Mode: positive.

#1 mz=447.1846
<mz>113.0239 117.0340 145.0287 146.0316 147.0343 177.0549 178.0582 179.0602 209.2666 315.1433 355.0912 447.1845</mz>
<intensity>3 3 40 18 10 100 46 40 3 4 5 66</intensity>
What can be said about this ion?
No confident match or formula. tR 1.2 min.

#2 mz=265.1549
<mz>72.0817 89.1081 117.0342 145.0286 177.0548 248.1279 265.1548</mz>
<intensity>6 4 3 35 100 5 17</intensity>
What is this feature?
[M+H]+ of Feruloylputrescine (C14H20N2O3); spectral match. C(CN)CCNC(=O)C=Cc1ccc(O)c(OC)c1. tR 0.9 min.
Annotated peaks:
- 265.1548 = C14H21N2O3+ precursor
- 248.1279 = C14H18NO3+ (loss of NH3)
- 177.0548 = C10H9O3+ feruloyl acylium
- 145.0286 = C9H5O2+
- 117.0342 = C8H5O+
- 89.1081 = C4H13N2+ (*NCCCCN)
- 72.0817 = C4H10N+ (*CCCCN)

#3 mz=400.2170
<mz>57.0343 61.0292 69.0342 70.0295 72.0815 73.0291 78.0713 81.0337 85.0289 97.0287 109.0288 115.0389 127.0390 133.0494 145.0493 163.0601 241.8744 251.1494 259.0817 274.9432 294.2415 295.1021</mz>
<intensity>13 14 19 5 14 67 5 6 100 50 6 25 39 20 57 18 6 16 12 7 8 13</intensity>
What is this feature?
C16H34NO10+; most likely C16H30O10 as [M+NH4]+. No structure assigned. Confidence 0.99. tR 1.3 min.
Candidates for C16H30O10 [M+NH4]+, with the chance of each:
- CC(C)CCOC1OC(COC2OCC(O)C(O)C2O)C(O)C(O)C1O 10%
- CCCCCOC1OC(COC2OCC(O)C(O)C2O)C(O)C(O)C1O (in silico) 8%
- other 82%
Annotated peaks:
- 251.1494 = C11H23O6+
- 163.0601 = C6H11O5+
- 145.0493 = C6H9O4+
- 133.0494 = C5H9O4+
- 127.0390 = C6H7O3+
- 115.0389 = C5H7O3+
- 109.0288 = C6H5O2+
- 97.0287 = C5H5O2+
- 85.0289 = C4H5O2+
- 81.0337 = C5H5O+
- 73.0291 = C3H5O2+
- 69.0342 = C4H5O+
- 61.0292 = C2H5O2+
- 57.0343 = C3H5O+

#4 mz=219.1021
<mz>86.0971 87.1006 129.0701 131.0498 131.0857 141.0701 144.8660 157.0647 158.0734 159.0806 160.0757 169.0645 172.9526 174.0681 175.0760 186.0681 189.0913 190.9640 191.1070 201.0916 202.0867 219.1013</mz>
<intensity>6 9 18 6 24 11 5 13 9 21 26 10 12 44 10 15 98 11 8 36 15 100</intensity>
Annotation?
Ion formula C13H15O3+; adduct and structure open. Confidence 1.00. tR 1.4 min.
Annotated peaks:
- 219.1013 = C13H15O3+ precursor
- 201.0916 = C13H13O2+ (loss of H2O)
- 191.1070 = C12H15O2+ (loss of CO)
- 189.0913 = C12H13O2+ (loss of CH2O)
- 186.0681 = C12H10O2+•
- 175.0760 = C11H11O2+ (loss of C2H4O)
- 174.0681 = C11H10O2+•
- 169.0645 = C12H9O+ (loss of CH6O2)
- 159.0806 = C11H11O+ (loss of C2H4O2)
- 157.0647 = C11H9O+ (loss of C2H6O2)
- 141.0701 = C11H9+ (loss of C2H6O3)
- 131.0857 = C10H11+ (loss of C3H4O3)
- 131.0498 = C9H7O+ (loss of C4H8O2)
- 129.0701 = C10H9+ (loss of C3H6O3)

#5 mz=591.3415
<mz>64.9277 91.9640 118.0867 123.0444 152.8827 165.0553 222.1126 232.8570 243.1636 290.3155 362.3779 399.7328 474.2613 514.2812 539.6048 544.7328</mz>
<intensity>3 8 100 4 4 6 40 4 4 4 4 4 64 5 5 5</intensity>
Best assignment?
Not annotated. tR 1.0 min.

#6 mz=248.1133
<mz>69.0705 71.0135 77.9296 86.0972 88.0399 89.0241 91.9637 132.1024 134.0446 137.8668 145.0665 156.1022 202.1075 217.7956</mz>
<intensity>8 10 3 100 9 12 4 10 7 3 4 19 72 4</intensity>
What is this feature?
C10H18NO6+; most likely C10H17NO6 as [M+H]+. No structure assigned. Confidence 0.99. tR 1.0 min.
Candidates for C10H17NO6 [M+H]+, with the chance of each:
- CCC(C)C(NC(=O)CC(O)C(=O)O)C(=O)O 37%
- other 63%
Annotated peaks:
- 202.1075 = C9H16NO4+ (loss of CH2O2)
- 156.1022 = C8H14NO2+ (loss of C2H4O4)
- 134.0446 = C4H8NO4+
- 132.1024 = C6H14NO2+
- 89.0241 = C3H5O3+
- 88.0399 = C3H6NO2+
- 86.0972 = C5H12N+
- 71.0135 = C3H3O2+
- 69.0705 = C5H9+

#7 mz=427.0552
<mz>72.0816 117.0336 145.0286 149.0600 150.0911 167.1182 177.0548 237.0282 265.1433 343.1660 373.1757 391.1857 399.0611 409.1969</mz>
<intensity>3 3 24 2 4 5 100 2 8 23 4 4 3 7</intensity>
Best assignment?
Not annotated. tR 0.8 min.

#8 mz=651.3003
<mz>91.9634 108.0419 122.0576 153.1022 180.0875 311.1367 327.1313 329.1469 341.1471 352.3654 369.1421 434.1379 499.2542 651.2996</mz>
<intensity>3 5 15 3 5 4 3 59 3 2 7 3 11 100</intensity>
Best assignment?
Unassigned. tR 1.4 min.

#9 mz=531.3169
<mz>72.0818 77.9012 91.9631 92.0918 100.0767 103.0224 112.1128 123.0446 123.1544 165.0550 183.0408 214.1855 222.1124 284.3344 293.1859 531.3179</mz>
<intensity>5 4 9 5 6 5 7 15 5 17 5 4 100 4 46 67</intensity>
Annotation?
Level 2: Kukoamine A | C28H42N4O6 | [M+H]+ | O=C(CCc1ccc(O)c(O)c1)NCCCNCCCCNCCCNC(=O)CCc1ccc(O)c(O)c1 Could also be Kukoamine B (NCCCN(CCCCNCCCNC(=O)CCc1ccc(O)c(O)c1)C(=O)CCc1ccc(O)c(O)c1). tR 1.0 min.
Annotated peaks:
- 531.3179 = C28H43N4O6+ precursor
- 293.1859 = C16H25N2O3+
- 222.1124 = C12H16NO3+
- 165.0550 = C9H9O3+
- 123.0446 = C7H7O2+
- 112.1128 = C7H14N+
- 100.0767 = C5H10NO+
- 72.0818 = C4H10N+

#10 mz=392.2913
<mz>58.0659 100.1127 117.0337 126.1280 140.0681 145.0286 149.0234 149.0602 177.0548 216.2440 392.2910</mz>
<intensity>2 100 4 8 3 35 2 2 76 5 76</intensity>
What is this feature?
C22H38N3O3+; most likely C22H37N3O3 as [M+H]+. No structure assigned. Confidence 0.98. tR 1.0 min.
Candidates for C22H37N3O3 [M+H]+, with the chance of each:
- COc1cc(C=CC(=O)N(CCCCN(C)C)CCCCN(C)C)ccc1O (in silico) 21%
- other 79%
Annotated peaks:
- 392.2910 = C22H38N3O3+ precursor
- 216.2440 = C12H30N3+
- 177.0548 = C10H9O3+
- 145.0286 = C9H5O2+
- 126.1280 = C8H16N+
- 100.1127 = C6H14N+

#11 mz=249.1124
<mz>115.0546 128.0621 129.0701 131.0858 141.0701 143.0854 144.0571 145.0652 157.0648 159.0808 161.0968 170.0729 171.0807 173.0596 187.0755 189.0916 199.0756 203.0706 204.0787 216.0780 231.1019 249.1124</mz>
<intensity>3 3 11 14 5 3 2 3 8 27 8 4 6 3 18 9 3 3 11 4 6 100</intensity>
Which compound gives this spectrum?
Ion formula C14H17O4+; adduct and structure open. Confidence 1.00. tR 1.3 min.
Annotated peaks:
- 249.1124 = C14H17O4+ precursor
- 231.1019 = C14H15O3+ (loss of H2O)
- 216.0780 = C13H12O3+•
- 204.0787 = C12H12O3+•
- 203.0706 = C12H11O3+ (loss of C2H6O)
- 199.0756 = C13H11O2+ (loss of CH6O2)
- 189.0916 = C12H13O2+ (loss of C2H4O2)
- 187.0755 = C12H11O2+ (loss of C2H6O2)
- 173.0596 = C11H9O2+ (loss of C3H8O2)
- 171.0807 = C12H11O+ (loss of C2H6O3)
- 170.0729 = C12H10O+•
- 161.0968 = C11H13O+ (loss of C3H4O3)
- 159.0808 = C11H11O+ (loss of C3H6O3)
- 157.0648 = C11H9O+ (loss of C3H8O3)
- 145.0652 = C10H9O+
- 143.0854 = C11H11+
- 141.0701 = C11H9+
- 131.0858 = C10H11+
- 129.0701 = C10H9+
- 115.0546 = C9H7+

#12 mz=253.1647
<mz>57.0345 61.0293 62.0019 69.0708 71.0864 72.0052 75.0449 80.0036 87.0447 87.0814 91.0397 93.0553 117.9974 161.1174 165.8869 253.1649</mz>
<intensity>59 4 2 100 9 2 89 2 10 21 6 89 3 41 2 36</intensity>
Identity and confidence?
C11H25O6+; most likely C11H24O6 as [M+H]+. No structure assigned. Class: Glycerolipids. Confidence 0.99. tR 1.1 min.
Candidates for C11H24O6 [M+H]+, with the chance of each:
- CC(C)(COCC(O)CO)COCC(O)CO 18%
- 3-[5-(2,3-dihydroxypropoxy)pentoxy]propane-1,2-diol, OCC(O)COCCCCCOCC(O)CO 13%
- 3-[2-(2,3-dihydroxypropoxymethyl)butoxy]propane-1,2-diol, CCC(COCC(O)CO)COCC(O)CO 7%
- other 62%
Annotated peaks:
- 253.1649 = C11H25O6+ precursor
- 161.1174 = C8H17O3+ (loss of C3H8O3)
- 93.0553 = C3H9O3+
- 91.0397 = C3H7O3+
- 87.0814 = C5H11O+
- 87.0447 = C4H7O2+
- 75.0449 = C3H7O2+
- 71.0864 = C5H11+
- 69.0708 = C5H9+
- 61.0293 = C2H5O2+
- 57.0345 = C3H5O+

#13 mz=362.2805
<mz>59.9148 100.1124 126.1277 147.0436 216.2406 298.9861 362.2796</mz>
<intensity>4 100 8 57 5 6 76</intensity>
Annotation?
C21H36N3O2+; most likely C21H35N3O2 as [M+H]+. No structure assigned. Confidence 0.95. tR 1.3 min.
Candidates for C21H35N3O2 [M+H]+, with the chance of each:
- CN(C)CCCCN(CCCCN(C)C)C(=O)C=Cc1ccc(O)cc1 (in silico) 23%
- other 77%
Annotated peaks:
- 362.2796 = C21H36N3O2+ precursor
- 147.0436 = C9H7O2+
- 126.1277 = C8H16N+
- 100.1124 = C6H14N+

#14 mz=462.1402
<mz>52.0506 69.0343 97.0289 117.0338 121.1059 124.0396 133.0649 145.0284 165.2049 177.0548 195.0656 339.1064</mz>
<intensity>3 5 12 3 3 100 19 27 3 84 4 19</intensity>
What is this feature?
Ion formula C22H24NO10+; adduct and structure open. Confidence 0.96. tR 1.0 min.
Annotated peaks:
- 177.0548 = C10H9O3+
- 145.0284 = C9H5O2+
- 133.0649 = C9H9O+
- 124.0396 = C6H6NO2+
- 97.0289 = C5H5O2+
- 69.0343 = C4H5O+

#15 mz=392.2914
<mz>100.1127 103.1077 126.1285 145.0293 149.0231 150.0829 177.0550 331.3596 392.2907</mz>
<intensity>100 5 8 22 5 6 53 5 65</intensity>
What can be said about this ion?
C22H38N3O3+; most likely C22H37N3O3 as [M+H]+. No structure assigned. Confidence 0.97. tR 1.4 min.
Candidates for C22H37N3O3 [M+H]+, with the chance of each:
- COc1cc(C=CC(=O)N(CCCCN(C)C)CCCCN(C)C)ccc1O (in silico) 21%
- other 79%
Annotated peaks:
- 392.2907 = C22H38N3O3+ precursor
- 177.0550 = C10H9O3+
- 149.0231 = C8H5O3+
- 145.0293 = C9H5O2+
- 126.1285 = C8H16N+
- 100.1127 = C6H14N+

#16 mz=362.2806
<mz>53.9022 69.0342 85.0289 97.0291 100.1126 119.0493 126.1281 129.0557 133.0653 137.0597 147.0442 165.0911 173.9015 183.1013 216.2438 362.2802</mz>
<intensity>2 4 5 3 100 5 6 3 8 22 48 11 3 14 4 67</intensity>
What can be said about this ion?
C21H36N3O2+; most likely C21H35N3O2 as [M+H]+. No structure assigned. Confidence 0.91. tR 1.1 min.
Candidates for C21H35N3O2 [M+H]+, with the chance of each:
- CN(C)CCCCN(CCCCN(C)C)C(=O)C=Cc1ccc(O)cc1 (in silico) 23%
- other 77%
Annotated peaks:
- 362.2802 = C21H36N3O2+ precursor
- 216.2438 = C12H30N3+
- 183.1013 = C8H13N3O2+•
- 165.0911 = C10H13O2+
- 147.0442 = C9H7O2+
- 137.0597 = C8H9O2+
- 133.0653 = C9H9O+
- 126.1281 = C8H16N+
- 119.0493 = C8H7O+
- 100.1126 = C6H14N+
- 85.0289 = C4H5O2+

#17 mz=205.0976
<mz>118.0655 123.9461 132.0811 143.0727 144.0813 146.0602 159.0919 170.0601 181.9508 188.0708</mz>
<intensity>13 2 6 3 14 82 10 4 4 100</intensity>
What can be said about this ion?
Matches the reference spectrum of Tryptophan. Formula C11H12N2O2, ion [M+H]+, structure NC(Cc1c[nH]c2ccccc12)C(=O)O. Could also be O=C(O)CNCc1c[nH]c2ccccc12. tR 1.0 min.
Annotated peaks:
- 188.0708 = C11H10NO2+ (loss of NH3)
- 170.0601 = C11H8NO+ (loss of H2O + NH3)
- 159.0919 = C10H11N2+ (loss of CH2O2)
- 146.0602 = C9H8NO+ (loss of C2H5NO)
- 144.0813 = C10H10N+ (loss of CH3NO2)
- 132.0811 = C9H10N+ (loss of C2H3NO2)
- 118.0655 = C8H8N+ (loss of C3H5NO2)

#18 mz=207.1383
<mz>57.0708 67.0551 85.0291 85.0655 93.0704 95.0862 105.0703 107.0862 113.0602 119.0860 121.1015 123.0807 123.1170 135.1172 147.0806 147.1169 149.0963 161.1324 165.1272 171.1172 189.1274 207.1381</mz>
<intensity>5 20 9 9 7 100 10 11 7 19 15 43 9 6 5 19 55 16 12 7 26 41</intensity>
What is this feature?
Ion formula C13H19O2+; adduct and structure open. Confidence 1.00. tR 1.1 min.
Annotated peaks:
- 207.1381 = C13H19O2+ precursor
- 189.1274 = C13H17O+ (loss of H2O)
- 171.1172 = C13H15+ (loss of 2 H2O)
- 165.1272 = C11H17O+ (loss of C2H2O)
- 161.1324 = C12H17+ (loss of CH2O2)
- 149.0963 = C10H13O+ (loss of C3H6O)
- 147.1169 = C11H15+ (loss of C2H4O2)
- 147.0806 = C10H11O+ (loss of C3H8O)
- 135.1172 = C10H15+ (loss of C3H4O2)
- 123.1170 = C9H15+ (loss of C4H4O2)
- 123.0807 = C8H11O+ (loss of C5H8O)
- 121.1015 = C9H13+ (loss of C4H6O2)
- 119.0860 = C9H11+ (loss of C4H8O2)
- 113.0602 = C6H9O2+ (loss of C7H10)
- 107.0862 = C8H11+
- 105.0703 = C8H9+
- 95.0862 = C7H11+
- 93.0704 = C7H9+
- 85.0655 = C5H9O+
- 85.0291 = C4H5O2+
- 67.0551 = C5H7+
- 57.0708 = C4H9+

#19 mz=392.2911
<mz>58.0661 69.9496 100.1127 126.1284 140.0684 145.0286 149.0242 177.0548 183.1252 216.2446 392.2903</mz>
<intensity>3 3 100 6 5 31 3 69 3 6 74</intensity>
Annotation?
C22H38N3O3+; most likely C22H37N3O3 as [M+H]+. No structure assigned. Confidence 0.98. tR 1.2 min.
Candidates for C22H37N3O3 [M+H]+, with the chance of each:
- COc1cc(C=CC(=O)N(CCCCN(C)C)CCCCN(C)C)ccc1O (in silico) 21%
- other 79%
Annotated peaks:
- 392.2903 = C22H38N3O3+ precursor
- 216.2446 = C12H30N3+
- 177.0548 = C10H9O3+
- 145.0286 = C9H5O2+
- 126.1284 = C8H16N+
- 100.1127 = C6H14N+

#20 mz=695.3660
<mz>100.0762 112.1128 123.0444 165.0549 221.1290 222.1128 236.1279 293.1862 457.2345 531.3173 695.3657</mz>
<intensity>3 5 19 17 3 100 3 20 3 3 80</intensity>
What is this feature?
C37H51N4O9+; most likely C37H50N4O9 as [M+H]+. No structure assigned. Class: Phenols. Confidence 0.99. tR 1.4 min.
Candidates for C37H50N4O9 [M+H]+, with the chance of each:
- NCCCN(CCCCN(CCCNC(=O)CCc1ccc(O)c(O)c1)C(=O)CCc1ccc(O)c(O)c1)C(=O)CCc1ccc(O)c(O)c1 20%
- O=C(CCc1ccc(O)c(O)c1)NCCCNCCCCN(CCCNC(=O)CCc1ccc(O)c(O)c1)C(=O)CCc1ccc(O)c(O)c1 (in silico) 15%
- other 65%
Annotated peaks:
- 695.3657 = C37H51N4O9+ precursor
- 293.1862 = C16H25N2O3+
- 222.1128 = C12H16NO3+
- 165.0549 = C9H9O3+
- 123.0444 = C7H7O2+
- 112.1128 = C7H14N+

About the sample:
Species: Solanum tuberosum
Mass spectrometer: Orbitrap
Extract: methanol with 1% acetic acid
Material: tuber skin (periderm)
